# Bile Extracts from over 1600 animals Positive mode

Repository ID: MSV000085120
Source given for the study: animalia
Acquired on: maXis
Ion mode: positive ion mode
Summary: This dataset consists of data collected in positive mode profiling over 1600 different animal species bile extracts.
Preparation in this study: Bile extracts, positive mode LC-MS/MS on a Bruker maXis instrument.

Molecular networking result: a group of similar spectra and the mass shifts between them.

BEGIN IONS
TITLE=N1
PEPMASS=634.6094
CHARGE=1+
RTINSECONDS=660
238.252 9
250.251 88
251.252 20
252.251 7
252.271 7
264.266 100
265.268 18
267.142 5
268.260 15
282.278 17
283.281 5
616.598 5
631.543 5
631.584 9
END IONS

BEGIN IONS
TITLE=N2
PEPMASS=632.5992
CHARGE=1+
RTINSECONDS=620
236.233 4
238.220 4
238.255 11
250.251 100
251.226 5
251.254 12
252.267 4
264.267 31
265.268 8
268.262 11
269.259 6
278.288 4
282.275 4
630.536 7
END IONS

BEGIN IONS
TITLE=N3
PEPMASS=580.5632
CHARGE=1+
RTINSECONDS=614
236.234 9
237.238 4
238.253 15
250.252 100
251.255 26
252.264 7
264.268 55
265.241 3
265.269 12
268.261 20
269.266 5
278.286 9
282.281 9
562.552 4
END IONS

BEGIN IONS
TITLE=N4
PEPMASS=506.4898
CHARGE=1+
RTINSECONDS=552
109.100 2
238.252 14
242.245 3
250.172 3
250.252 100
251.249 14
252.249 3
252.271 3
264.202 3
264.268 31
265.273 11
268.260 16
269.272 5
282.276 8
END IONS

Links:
N2 vs N3: delta m/z 52.036, +C4H4
N3 vs N4: delta m/z 74.073, +C4H10O
N1 vs N3: delta m/z 54.046, +C4H6

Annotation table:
N3: Fragments are those of a ceramide. Mass fits Cer 37:1;O2, C37H73NO3, as [M+H]+. Sum composition; the individual chains are not resolved.
N2: Fragments are those of a ceramide. Mass fits Cer 41:3;O2, C41H77NO3, as [M+H]+.
N4: Level 3: Cer 33:1;O2 | C33H65NO3 | [M+H-H2O]+.
N1: C41H80NO3+; most likely C41H79NO3 as [M+H]+. No structure assigned. Class: Sphingolipids.
